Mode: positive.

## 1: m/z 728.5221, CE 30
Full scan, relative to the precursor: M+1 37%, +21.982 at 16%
#1 86.0972 / 92 <C5H12N+>
#2 92.0765 / 65
#3 124.9999 / 48 <C2H6O4P+>
#4 184.0733 / 999 <C5H15NO4P+>
#5 185.0774 / 57
Assignment: phosphatidylcholine; PC 32:3; C40H74NO8P; [M+H]+. Retention time: 538 s.

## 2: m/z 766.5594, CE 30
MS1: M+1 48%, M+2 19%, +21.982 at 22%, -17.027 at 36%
#1 57.0708 / 195 <C4H9+>
#2 71.0863 / 227 <C5H11+>
#3 81.0706 / 244 <C6H9+>
#4 83.0862 / 217 <C6H11+>
#5 95.0861 / 356 <C7H11+>
#6 97.1016 / 191 <C7H13+>
#7 109.1015 / 212 <C8H13+>
#8 184.0736 / 183
#9 577.5190 / 999
#10 578.5211 / 559
Assignment: Level 3: PG 34:1 | C40H77O10P | [M+NH4]+. Sum composition; the individual chains are not resolved. Retention time: 538 s.

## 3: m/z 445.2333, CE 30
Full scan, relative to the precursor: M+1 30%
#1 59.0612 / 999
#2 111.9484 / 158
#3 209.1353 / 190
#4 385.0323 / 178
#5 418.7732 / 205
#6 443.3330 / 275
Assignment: No annotation. Retention time: 430 s.

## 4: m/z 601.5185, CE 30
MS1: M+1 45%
#1 57.0709 / 436 <C4H9+>
#2 67.0552 / 411 <C5H7+>
#3 69.0707 / 585 <C5H9+>
#4 81.0706 / 828 <C6H9+>
#5 83.0860 / 799 <C6H11+>
#6 95.0861 / 999 <C7H11+>
#7 97.1018 / 429 <C7H13+>
#8 107.0857 / 401 <C8H11+>
#9 109.1015 / 624 <C8H13+>
#10 121.1014 / 416 <C9H13+>
Assignment: The ion is C39H69O4+. Confidence 0.99. Retention time: 537 s.

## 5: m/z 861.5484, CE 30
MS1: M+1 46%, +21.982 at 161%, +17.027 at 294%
#1 67.0550 / 473 <C5H7+>
#2 69.0707 / 358 <C5H9+>
#3 81.0705 / 688 <C6H9+>
#4 83.0861 / 404 <C6H11+>
#5 92.0770 / 460
#6 95.0861 / 721 <C7H11+>
#7 109.1016 / 372 <C8H13+>
#8 121.1016 / 381 <C9H13+>
#9 601.5219 / 999 <C39H69O4+>
#10 602.5266 / 463
Assignment: C45H82O13P+; most likely C45H81O13P as [M+H]+. No structure assigned. Class: Glycerophospholipids. Confidence 0.92. Retention time: 524 s.

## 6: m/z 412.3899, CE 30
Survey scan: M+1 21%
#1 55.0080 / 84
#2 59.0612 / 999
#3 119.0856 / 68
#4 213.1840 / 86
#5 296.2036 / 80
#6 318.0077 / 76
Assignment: No confident match or formula. Retention time: 422 s.

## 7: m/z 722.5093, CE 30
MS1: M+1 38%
#1 69.0705 / 103 <C5H9+>
#2 71.0863 / 182 <C5H11+>
#3 79.0550 / 109 <C6H7+>
#4 81.0706 / 120 <C6H9+>
#5 89.0602 / 144
#6 107.0858 / 129 <C8H11+>
#7 131.0853 / 149 <C10H11+>
#8 133.0857 / 142
#9 184.0732 / 999 <C5H15NO4P+>
#10 359.2575 / 113
Assignment: Level 4: C41H73NO7P+. Retention time: 542 s.

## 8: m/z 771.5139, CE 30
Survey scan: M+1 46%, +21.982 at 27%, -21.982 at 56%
#1 95.0860 / 62 <C7H11+>
#2 184.0732 / 106 <C9H12O4+•>
#3 195.0029 / 999 <C3H9NaO6P+>
#4 577.5180 / 69 <C35H70NaO4+>
#5 578.5223 / 43
Assignment: C40H77NaO10P+; most likely C40H77O10P as [M+Na]+. No structure assigned. Confidence 0.92. Retention time: 539 s.

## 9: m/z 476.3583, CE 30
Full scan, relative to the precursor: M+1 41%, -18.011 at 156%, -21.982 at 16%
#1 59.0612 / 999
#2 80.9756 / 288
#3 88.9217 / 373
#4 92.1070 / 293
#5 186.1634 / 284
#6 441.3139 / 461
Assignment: No confident match or formula. Retention time: 376 s.

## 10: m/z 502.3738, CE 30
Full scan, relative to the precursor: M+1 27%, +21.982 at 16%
#1 59.0612 / 982
#2 71.0864 / 414 <C5H11+>
#3 89.0604 / 999
#4 92.0783 / 704
#5 133.0857 / 942
#6 165.0922 / 356 <C10H13O2+>
#7 206.8539 / 357
#8 247.2070 / 347 <C17H27O+>
#9 344.1840 / 350 <C17H28O7+•>
Assignment: C27H52NO7+; most likely C27H48O7 as [M+NH4]+. No structure assigned. Confidence 0.94. Retention time: 385 s.
Structure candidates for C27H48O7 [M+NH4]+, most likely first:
  CCCCCCCCCc1ccc(OCCOCCOCCOCCOCCOCCO)cc1 (50%)
  CCCCCCC(C)(C)c1ccc(OCCOCCOCCOCCOCCOCCO)cc1 (7%)
  not listed (43%)

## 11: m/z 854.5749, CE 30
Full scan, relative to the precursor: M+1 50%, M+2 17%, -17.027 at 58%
#1 69.0707 / 177 <C5H9+>
#2 71.0862 / 193 <C5H11+>
#3 81.0705 / 165 <C6H9+>
#4 83.0861 / 179 <C6H11+>
#5 95.0860 / 279 <C7H11+>
#6 97.1018 / 145 <C7H13+>
#7 109.1014 / 204 <C8H13+>
#8 184.0729 / 266
#9 577.5193 / 999 <C37H69O4+>
#10 578.5203 / 461
Assignment: Lipid: PI 34:1 (C43H81O13P, [M+NH4]+). Retention time: 534 s.

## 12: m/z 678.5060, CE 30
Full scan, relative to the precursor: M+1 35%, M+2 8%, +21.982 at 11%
#1 86.0970 / 77 <C5H12N+>
#2 184.0732 / 999 <C5H15NO4P+>
#3 185.0767 / 62
Assignment: phosphatidylcholine; PC 28:0; C36H72NO8P; [M+H]+. Retention time: 541 s.

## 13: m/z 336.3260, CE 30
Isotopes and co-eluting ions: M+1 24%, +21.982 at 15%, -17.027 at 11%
#1 67.0550 / 434 <C5H7+>
#2 69.0707 / 874 <C5H9+>
#3 81.0705 / 840 <C6H9+>
#4 83.0862 / 999 <C6H11+>
#5 95.0860 / 723 <C7H11+>
#6 97.1015 / 555 <C7H13+>
#7 109.1018 / 643 <C8H13+>
#8 123.1168 / 498 <C9H15+>
#9 135.1170 / 440 <C10H15+>
#10 319.2982 / 576
Assignment: The ion is C22H42NO+. Confidence 0.96. Retention time: 499 s.

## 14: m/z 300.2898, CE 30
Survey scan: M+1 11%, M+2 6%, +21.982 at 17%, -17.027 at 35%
#1 62.0608 / 592 <C2H8NO+>
#2 62.9824 / 166
#3 64.9844 / 152
#4 92.0781 / 557
#5 102.0917 / 297 <C5H12NO+>
#6 113.0358 / 204
#7 136.9401 / 578
#8 240.2319 / 999
#9 243.8028 / 197
#10 300.2886 / 203 <C18H38NO2+ (precursor)>
Assignment: NAE 16:0, C18H37NO2, [M+H]+; N-acylethanolamine by its class-specific fragments. The spectrum gives chain length, not branching or attachment site. Retention time: 421 s.

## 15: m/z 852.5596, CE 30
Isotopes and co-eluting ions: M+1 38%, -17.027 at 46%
#1 69.0706 / 177 <C5H9+>
#2 92.0785 / 224
#3 95.0860 / 276 <C7H11+>
#4 97.1016 / 146 <C7H13+>
#5 121.1014 / 330 <C9H13+>
#6 183.7961 / 159
#7 184.0733 / 941
#8 575.5036 / 999 <C37H67O4+>
#9 576.5059 / 394
#10 773.7881 / 158
Assignment: PI 34:2, C43H79O13P, [M+NH4]+; phosphatidylinositol by its class-specific fragments. Sum composition; the individual chains are not resolved. Retention time: 516 s.

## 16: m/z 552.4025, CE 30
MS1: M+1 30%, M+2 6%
#1 59.0613 / 196
#2 92.0768 / 559
#3 104.1073 / 930 <C5H14NO+>
#4 180.8220 / 196
#5 184.0733 / 999 <C5H15NO4P+>
#6 283.9046 / 217
#7 458.1767 / 212
Assignment: Fragments are those of a lysophosphatidylcholine. Mass fits LPC 20:0, C28H58NO7P, as [M+H]+. Retention time: 434 s.

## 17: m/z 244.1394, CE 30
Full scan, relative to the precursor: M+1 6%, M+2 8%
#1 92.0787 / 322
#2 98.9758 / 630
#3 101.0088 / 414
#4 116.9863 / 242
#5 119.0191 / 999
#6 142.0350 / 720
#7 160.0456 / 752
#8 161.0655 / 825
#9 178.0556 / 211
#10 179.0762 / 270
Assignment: Unknown. Retention time: 517 s.

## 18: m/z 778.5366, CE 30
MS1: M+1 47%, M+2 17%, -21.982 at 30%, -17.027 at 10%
#1 86.0972 / 139 <C5H12N+>
#2 95.0861 / 40 <C7H11+>
#3 124.9999 / 45 <C2H6O4P+>
#4 184.0733 / 999 <C5H15NO4P+>
#5 185.0770 / 57
Assignment: [M+H]+ of PC 36:6, C44H76NO8P (rule-based lipid annotation). Only the total of carbons and double bonds is known. Retention time: 543 s.

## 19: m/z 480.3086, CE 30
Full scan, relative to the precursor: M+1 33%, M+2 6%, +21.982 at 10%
#1 59.0613 / 605
#2 62.0609 / 134 <C2H8NO+>
#3 89.0603 / 999 <C4H9O2+>
#4 104.1075 / 109
#5 133.0859 / 632 <C6H13O3+>
#6 136.9400 / 140
#7 177.1117 / 208
#8 283.1747 / 221
#9 339.2902 / 619 <C21H39O3+>
#10 340.2910 / 186
Assignment: [M+H]+ of LPE 18:1, C23H46NO7P (rule-based lipid annotation). Retention time: 390 s.

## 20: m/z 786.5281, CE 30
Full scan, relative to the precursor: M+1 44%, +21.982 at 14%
#1 57.0707 / 50 <C4H9+>
#2 81.0705 / 56 <C6H9+>
#3 86.0971 / 74 <C5H12N+>
#4 92.0795 / 52
#5 95.0857 / 73 <C7H11+>
#6 184.0733 / 999 <C5H15NO4P+>
#7 185.0759 / 58
#8 207.9979 / 79
#9 601.5200 / 84 <C39H69O4+>
#10 602.5189 / 60
Assignment: C42H77NO10P+; most likely C42H76NO10P as [M+H]+. No structure assigned. Confidence 0.94. Retention time: 543 s.

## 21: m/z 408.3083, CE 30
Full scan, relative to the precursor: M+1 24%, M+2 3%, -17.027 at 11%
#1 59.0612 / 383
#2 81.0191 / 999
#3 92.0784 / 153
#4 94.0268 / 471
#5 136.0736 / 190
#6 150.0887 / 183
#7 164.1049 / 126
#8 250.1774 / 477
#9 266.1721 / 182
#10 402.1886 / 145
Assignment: Unassigned. Retention time: 456 s.

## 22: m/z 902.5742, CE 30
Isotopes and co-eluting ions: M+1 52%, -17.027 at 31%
#1 71.0862 / 295 <C5H11+>
#2 81.0705 / 375 <C6H9+>
#3 83.0861 / 285 <C6H11+>
#4 93.0704 / 304 <C7H9+>
#5 95.0859 / 498 <C7H11+>
#6 109.1011 / 341 <C8H13+>
#7 341.3043 / 658
#8 625.5208 / 576
#9 626.5231 / 307
#10 627.5336 / 999
Assignment: Fragments are those of a phosphatidylinositol. Mass fits PI 38:5, C47H81O13P, as [M+NH4]+. Only the total of carbons and double bonds is known. Retention time: 532 s.

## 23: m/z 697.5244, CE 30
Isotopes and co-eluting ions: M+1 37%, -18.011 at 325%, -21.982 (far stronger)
#1 59.0611 / 348 <C2H7N2+>
#2 86.0969 / 633 <C5H12N+>
#3 146.9816 / 999
#4 184.0733 / 642
#5 284.3145 / 225
#6 512.3549 / 238
#7 514.4628 / 981
#8 515.4609 / 439
#9 638.4459 / 551
#10 639.4433 / 335
Assignment: [M+Na]+ of SM 32:1;O2, C37H75N2O6P. Confidence 0.92. Retention time: 543 s.

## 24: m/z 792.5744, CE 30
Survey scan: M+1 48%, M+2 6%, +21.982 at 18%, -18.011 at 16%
#1 69.0707 / 242 <C5H9+>
#2 81.0705 / 272 <C6H9+>
#3 83.0863 / 181 <C6H11+>
#4 95.0860 / 312 <C7H11+>
#5 97.1015 / 173 <C7H13+>
#6 184.0732 / 999
#7 198.9736 / 382
#8 603.5368 / 651 <C39H71O4+>
#9 604.5367 / 413
#10 605.5457 / 174
Assignment: [M+NH4]+ of PG 36:2, C42H79O10P (rule-based lipid annotation). Sum composition; the individual chains are not resolved. Retention time: 543 s.

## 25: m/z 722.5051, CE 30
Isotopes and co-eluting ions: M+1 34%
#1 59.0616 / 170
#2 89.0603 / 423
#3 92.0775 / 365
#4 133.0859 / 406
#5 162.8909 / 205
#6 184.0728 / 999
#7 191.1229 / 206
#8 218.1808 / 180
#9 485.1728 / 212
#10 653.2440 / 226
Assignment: Unknown. Retention time: 510 s.

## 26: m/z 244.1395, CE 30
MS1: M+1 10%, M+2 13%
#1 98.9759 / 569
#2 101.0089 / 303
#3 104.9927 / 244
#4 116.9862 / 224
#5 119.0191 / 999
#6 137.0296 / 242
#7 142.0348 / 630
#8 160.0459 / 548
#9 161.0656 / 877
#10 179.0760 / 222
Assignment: Unassigned. Retention time: 396 s.

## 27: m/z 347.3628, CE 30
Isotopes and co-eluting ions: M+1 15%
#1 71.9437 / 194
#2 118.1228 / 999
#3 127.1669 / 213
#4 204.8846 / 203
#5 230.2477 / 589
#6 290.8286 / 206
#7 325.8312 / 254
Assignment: No annotation. Retention time: 530 s.

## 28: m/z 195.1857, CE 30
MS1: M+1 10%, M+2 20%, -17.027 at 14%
#1 58.0660 / 76 <C3H8N+>
#2 71.0863 / 999 <C5H11+>
#3 83.0861 / 85 <C6H11+>
#4 98.0969 / 596 <C6H12N+ (C6H11N lost)>
#5 100.1125 / 960 <C6H14N+ (C6H9N lost)>
#6 118.1228 / 71
#7 127.1231 / 552 <C7H15N2+ (C5H8 lost)>
#8 141.1384 / 56 <C8H17N2+ (C4H6 lost)>
#9 155.1540 / 154 <C9H19N2+ (C3H4 lost)>
#10 195.1857 / 90 <C12H23N2+ (precursor)>
Assignment: The ion is C12H23N2+. Confidence 0.96. Retention time: 485 s.

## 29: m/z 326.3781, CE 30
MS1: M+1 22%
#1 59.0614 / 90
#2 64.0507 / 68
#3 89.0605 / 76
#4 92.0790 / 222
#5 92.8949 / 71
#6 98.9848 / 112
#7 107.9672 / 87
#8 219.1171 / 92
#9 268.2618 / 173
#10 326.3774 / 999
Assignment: Unassigned. Retention time: 378 s.

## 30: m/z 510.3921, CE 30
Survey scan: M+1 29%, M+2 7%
#1 57.0708 / 50 <C4H9+>
#2 59.0612 / 62
#3 86.0971 / 113 <C5H12N+>
#4 89.0604 / 104
#5 92.0789 / 40
#6 104.1074 / 999 <C5H14NO+>
#7 124.9997 / 59 <C2H6O4P+>
#8 133.0861 / 70
#9 184.0731 / 142 <C5H15NO4P+>
#10 510.3906 / 84 <C26H57NO6P+ (precursor)>
Assignment: Level 3: C26H56NO6P | [M+H]+ | LPC O-18:0 or isomer. Branching and the place of the chain on the backbone are not determined. Retention time: 448 s.

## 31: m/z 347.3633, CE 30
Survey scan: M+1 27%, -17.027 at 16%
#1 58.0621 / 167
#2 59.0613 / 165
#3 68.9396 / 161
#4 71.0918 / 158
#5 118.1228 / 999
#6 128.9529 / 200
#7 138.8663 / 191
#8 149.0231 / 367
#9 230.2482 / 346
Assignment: No annotation. Retention time: 447 s.

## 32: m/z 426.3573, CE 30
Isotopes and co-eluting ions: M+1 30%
#1 59.0612 / 207
#2 60.0815 / 148 <C3H10N+>
#3 85.0290 / 999 <C4H5O2+>
#4 89.0604 / 304
#5 116.9409 / 55
#6 133.0859 / 103
#7 144.1017 / 66 <C7H14NO2+>
#8 148.0572 / 74
#9 237.2788 / 60
#10 426.3562 / 257 <C25H48NO4+ (precursor)>
Assignment: The ion is C25H48NO4+. Confidence 1.00. Retention time: 367 s.

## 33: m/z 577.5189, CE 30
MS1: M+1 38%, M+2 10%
#1 57.0708 / 999 <C4H9+>
#2 67.0551 / 514 <C5H7+>
#3 69.0707 / 615 <C5H9+>
#4 71.0863 / 792 <C5H11+>
#5 81.0705 / 901 <C6H9+>
#6 83.0862 / 570 <C6H11+>
#7 95.0861 / 962 <C7H11+>
#8 97.1017 / 471 <C7H13+>
#9 109.1013 / 547 <C8H13+>
#10 577.5216 / 647 <C37H69O4+ (precursor)>
Assignment: The ion is C37H69O4+. Confidence 1.00. Retention time: 534 s.

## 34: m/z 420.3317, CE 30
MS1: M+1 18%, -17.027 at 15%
#1 57.0707 / 239 <C4H9+>
#2 59.0612 / 289
#3 78.9003 / 145
#4 89.0602 / 179
#5 92.0760 / 193
#6 104.9926 / 152
#7 171.1380 / 999 <C10H19O2+>
#8 236.0350 / 220
Assignment: C22H46NO6+; most likely C22H42O6 as [M+NH4]+. No structure assigned. Confidence 0.90. Retention time: 398 s.
Structure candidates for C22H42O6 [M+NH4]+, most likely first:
  Triethylene glycol bis(2-ethylhexanoate), CCCCC(CC)C(=O)OCCOCCOCCOC(=O)C(CC)CCCC (15%)
  not listed (85%)

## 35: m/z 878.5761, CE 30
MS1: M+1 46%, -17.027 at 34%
#1 67.0551 / 234 <C5H7+>
#2 81.0707 / 309 <C6H9+>
#3 83.0863 / 249 <C6H11+>
#4 95.0861 / 350 <C7H11+>
#5 97.1018 / 187 <C7H13+>
#6 109.1016 / 175 <C8H13+>
#7 135.1169 / 176 <C10H15+>
#8 286.9909 / 185
#9 601.5194 / 999 <C39H69O4+>
#10 602.5211 / 453
Assignment: [M+NH4]+ of PI 36:3, C45H81O13P (rule-based lipid annotation). Retention time: 524 s.

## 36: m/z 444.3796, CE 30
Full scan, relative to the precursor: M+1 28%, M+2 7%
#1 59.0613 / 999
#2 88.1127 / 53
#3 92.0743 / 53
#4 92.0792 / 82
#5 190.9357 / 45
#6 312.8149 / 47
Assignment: No annotation. Retention time: 466 s.

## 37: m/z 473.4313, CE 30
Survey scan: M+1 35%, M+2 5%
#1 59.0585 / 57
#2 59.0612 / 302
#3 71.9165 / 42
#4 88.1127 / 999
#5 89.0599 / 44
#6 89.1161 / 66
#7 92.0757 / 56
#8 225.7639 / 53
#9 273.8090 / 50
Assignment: No annotation. Retention time: 456 s.

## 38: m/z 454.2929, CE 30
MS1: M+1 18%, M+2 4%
#1 51.9009 / 118
#2 56.9789 / 108
#3 59.0613 / 999
#4 88.1128 / 209 <C5H14N+>
#5 89.0602 / 188 <C4H9O2+>
#6 91.0647 / 145
#7 114.0428 / 147
#8 165.1802 / 136
#9 313.2731 / 530
#10 332.2408 / 157
Assignment: LPE 16:0, C21H44NO7P, [M+H]+; lysophosphatidylethanolamine by its class-specific fragments. Branching and the place of the chain on the backbone are not determined. Retention time: 378 s.

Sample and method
Source: Homo sapiens
Acquired on: Thermo Q Exactive Orbitrap
Strain: THP1
Material: cultured cells
Genotype: IFITM3 overexpression
This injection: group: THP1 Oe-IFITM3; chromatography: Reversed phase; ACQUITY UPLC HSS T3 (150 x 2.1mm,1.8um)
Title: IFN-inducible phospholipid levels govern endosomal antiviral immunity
